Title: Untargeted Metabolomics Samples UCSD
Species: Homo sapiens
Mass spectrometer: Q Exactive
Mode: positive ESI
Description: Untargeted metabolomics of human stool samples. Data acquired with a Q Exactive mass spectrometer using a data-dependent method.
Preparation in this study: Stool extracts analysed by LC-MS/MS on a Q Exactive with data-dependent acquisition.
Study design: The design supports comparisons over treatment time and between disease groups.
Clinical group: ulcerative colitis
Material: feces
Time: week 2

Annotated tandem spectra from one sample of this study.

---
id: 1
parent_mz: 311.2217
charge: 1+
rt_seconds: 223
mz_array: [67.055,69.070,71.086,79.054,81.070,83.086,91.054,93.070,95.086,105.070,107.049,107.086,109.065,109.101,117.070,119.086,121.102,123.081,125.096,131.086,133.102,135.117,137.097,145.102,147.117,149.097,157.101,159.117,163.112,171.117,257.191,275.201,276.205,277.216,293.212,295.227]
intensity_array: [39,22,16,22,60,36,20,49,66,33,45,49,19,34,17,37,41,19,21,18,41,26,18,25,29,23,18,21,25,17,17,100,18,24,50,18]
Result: Ion formula C18H31O4+; adduct and structure open. (p = 1.00).
Peak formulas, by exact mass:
67.055: C5H7+
69.070: C5H9+
71.086: C5H11+
79.054: C6H7+
81.070: C6H9+
83.086: C6H11+
91.054: C7H7+
93.070: C7H9+
95.086: C7H11+
105.070: C8H9+
107.049: C7H7O+
107.086: C8H11+
109.065: C7H9O+
109.101: C8H13+
117.070: C9H9+
119.086: C9H11+
121.102: C9H13+
123.081: C8H11O+
125.096: C8H13O+
131.086: C10H11+
133.102: C10H13+
135.117: C10H15+
137.097: C9H13O+
145.102: C11H13+
147.117: C11H15+
149.097: C10H13O+
157.101: C12H13+
159.117: C12H15+
163.112: C11H15O+
171.117: C13H15+
257.191: C18H25O+
275.201: C18H27O2+
293.212: C18H29O3+

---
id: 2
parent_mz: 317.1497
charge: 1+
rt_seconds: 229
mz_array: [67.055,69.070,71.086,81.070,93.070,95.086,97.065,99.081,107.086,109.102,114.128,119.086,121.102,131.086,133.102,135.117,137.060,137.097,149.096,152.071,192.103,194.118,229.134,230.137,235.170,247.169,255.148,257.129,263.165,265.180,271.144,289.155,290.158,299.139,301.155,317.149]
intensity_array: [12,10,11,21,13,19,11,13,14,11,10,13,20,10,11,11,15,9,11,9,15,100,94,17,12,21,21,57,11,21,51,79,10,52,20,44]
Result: Ion formula C17H21N2O4+; adduct and structure open. (p = 0.99).
Peak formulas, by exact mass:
67.055: C5H7+
69.070: C5H9+
71.086: C5H11+
81.070: C6H9+
93.070: C7H9+
95.086: C7H11+
97.065: C6H9O+
99.081: C6H11O+
107.086: C8H11+
109.102: C8H13+
114.128: C7H16N+
119.086: C9H11+
121.102: C9H13+
131.086: C10H11+
133.102: C10H13+
135.117: C10H15+
137.060: C8H9O2+
137.097: C9H13O+
149.096: C10H13O+
152.071: C8H10NO2+
192.103: C11H14NO2+
194.118: C11H16NO2+
229.134: C14H17N2O+
257.129: C15H17N2O2+
271.144: C16H19N2O2+
289.155: C16H21N2O3+
299.139: C17H19N2O3+
317.149: C17H21N2O4+ (precursor)

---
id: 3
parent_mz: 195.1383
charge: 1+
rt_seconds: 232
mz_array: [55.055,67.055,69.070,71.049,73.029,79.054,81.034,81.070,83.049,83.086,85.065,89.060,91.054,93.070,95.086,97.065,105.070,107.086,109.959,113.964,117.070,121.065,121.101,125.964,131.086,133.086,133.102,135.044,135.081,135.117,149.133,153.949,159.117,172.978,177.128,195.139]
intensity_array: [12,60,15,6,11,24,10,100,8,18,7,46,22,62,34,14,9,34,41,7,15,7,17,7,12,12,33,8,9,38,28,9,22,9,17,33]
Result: Ion formula C12H19O2+; adduct and structure open. (p = 1.00).
Peak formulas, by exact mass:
55.055: C4H7+
67.055: C5H7+
69.070: C5H9+
71.049: C4H7O+
73.029: C3H5O2+
79.054: C6H7+
81.034: C5H5O+
81.070: C6H9+
83.049: C5H7O+
83.086: C6H11+
85.065: C5H9O+
91.054: C7H7+
93.070: C7H9+
95.086: C7H11+
97.065: C6H9O+
105.070: C8H9+
107.086: C8H11+
117.070: C9H9+
121.065: C8H9O+
121.101: C9H13+
131.086: C10H11+
133.102: C10H13+
135.081: C9H11O+
135.117: C10H15+
149.133: C11H17+
159.117: C12H15+
177.128: C12H17O+
195.139: C12H19O2+ (precursor)

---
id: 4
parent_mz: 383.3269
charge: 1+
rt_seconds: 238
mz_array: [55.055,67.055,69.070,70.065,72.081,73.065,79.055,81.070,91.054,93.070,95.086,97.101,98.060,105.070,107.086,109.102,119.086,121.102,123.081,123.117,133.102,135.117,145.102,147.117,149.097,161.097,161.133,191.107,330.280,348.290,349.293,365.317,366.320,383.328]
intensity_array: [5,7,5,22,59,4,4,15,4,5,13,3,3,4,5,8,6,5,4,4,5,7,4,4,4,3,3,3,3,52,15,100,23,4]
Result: C22H43N2O3+; most likely C22H42N2O3 as [M+H]+. No structure assigned. (p = 0.96).
Peak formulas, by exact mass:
55.055: C4H7+
67.055: C5H7+
69.070: C5H9+
70.065: C4H8N+
72.081: C4H10N+
79.055: C6H7+
81.070: C6H9+
93.070: C7H9+
95.086: C7H11+
105.070: C8H9+
107.086: C8H11+
109.102: C8H13+
119.086: C9H11+
121.102: C9H13+
123.117: C9H15+
133.102: C10H13+
135.117: C10H15+
145.102: C11H13+
348.290: C22H38NO2+
365.317: C22H41N2O2+
383.328: C22H43N2O3+ (precursor)

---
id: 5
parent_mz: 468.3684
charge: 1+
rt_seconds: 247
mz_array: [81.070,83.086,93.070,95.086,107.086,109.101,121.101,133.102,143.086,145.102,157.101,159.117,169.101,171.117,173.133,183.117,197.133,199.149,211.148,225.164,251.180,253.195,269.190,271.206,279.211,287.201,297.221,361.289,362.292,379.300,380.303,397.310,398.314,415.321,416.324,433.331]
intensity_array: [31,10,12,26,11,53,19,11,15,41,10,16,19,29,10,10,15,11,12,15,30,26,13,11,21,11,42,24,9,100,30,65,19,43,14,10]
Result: C27H50NO5+; most likely C27H46O5 as [M+NH4]+. No structure assigned. Likely class: Steroids and steroid derivatives. (p = 0.95).
Peak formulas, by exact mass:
81.070: C6H9+
83.086: C6H11+
93.070: C7H9+
95.086: C7H11+
107.086: C8H11+
109.101: C8H13+
121.101: C9H13+
133.102: C10H13+
143.086: C11H11+
145.102: C11H13+
157.101: C12H13+
159.117: C12H15+
169.101: C13H13+
171.117: C13H15+
173.133: C13H17+
183.117: C14H15+
197.133: C15H17+
199.149: C15H19+
211.148: C16H19+
225.164: C17H21+
251.180: C19H23+
253.195: C19H25+
379.300: C27H39O+
397.310: C27H41O2+
415.321: C27H43O3+
433.331: C27H45O4+

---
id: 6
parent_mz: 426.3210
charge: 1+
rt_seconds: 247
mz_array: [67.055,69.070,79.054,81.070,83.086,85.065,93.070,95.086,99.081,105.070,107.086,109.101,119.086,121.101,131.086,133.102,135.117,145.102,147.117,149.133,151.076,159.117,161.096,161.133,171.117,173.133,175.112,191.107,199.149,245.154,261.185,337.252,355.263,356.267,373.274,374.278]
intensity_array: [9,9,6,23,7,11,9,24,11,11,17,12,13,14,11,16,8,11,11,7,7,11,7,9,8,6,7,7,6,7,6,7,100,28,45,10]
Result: Level 3: C24H40O5 | [M+NH4]+ | cholic acid or isomer | CC(CCC(=O)O)C1CCC2C3C(O)CC4CC(O)CCC4(C)C3CC(O)C12C. (Lipids and lipid-like molecules > Steroids and steroid derivatives).
Peak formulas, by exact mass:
67.055: C5H7+
69.070: C5H9+
79.054: C6H7+
81.070: C6H9+
83.086: C6H11+
85.065: C5H9O+
93.070: C7H9+
95.086: C7H11+
105.070: C8H9+
107.086: C8H11+
109.101: C8H13+
119.086: C9H11+
121.101: C9H13+
131.086: C10H11+
133.102: C10H13+
135.117: C10H15+
145.102: C11H13+
147.117: C11H15+
159.117: C12H15+
161.133: C12H17+
171.117: C13H15+
173.133: C13H17+
199.149: C15H19+
337.252: C24H33O+
355.263: C24H35O2+
373.274: C24H37O3+

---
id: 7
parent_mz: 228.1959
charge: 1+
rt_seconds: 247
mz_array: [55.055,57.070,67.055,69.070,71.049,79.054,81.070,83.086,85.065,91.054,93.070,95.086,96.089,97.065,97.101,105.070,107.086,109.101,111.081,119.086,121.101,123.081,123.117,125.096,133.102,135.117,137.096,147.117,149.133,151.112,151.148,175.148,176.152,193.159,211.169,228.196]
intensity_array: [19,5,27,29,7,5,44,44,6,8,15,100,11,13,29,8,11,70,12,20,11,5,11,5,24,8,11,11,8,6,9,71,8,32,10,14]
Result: Ion formula C13H26NO2+; adduct and structure open. (p = 1.00).
Peak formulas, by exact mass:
55.055: C4H7+
57.070: C4H9+
67.055: C5H7+
69.070: C5H9+
71.049: C4H7O+
79.054: C6H7+
81.070: C6H9+
83.086: C6H11+
85.065: C5H9O+
91.054: C7H7+
93.070: C7H9+
95.086: C7H11+
97.065: C6H9O+
97.101: C7H13+
105.070: C8H9+
107.086: C8H11+
109.101: C8H13+
111.081: C7H11O+
119.086: C9H11+
121.101: C9H13+
123.081: C8H11O+
123.117: C9H15+
125.096: C8H13O+
133.102: C10H13+
135.117: C10H15+
147.117: C11H15+
149.133: C11H17+
151.112: C10H15O+
151.148: C11H19+
175.148: C13H19+
193.159: C13H21O+
211.169: C13H23O2+
228.196: C13H26NO2+ (precursor)

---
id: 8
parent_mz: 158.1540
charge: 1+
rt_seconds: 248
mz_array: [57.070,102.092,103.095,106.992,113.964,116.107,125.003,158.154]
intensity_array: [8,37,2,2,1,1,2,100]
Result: C9H20NO+; most likely C9H19NO as [M+H]+. No structure assigned. (p = 0.97).
Peak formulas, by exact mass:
57.070: C4H9+
102.092: C5H12NO+
158.154: C9H20NO+ (precursor)
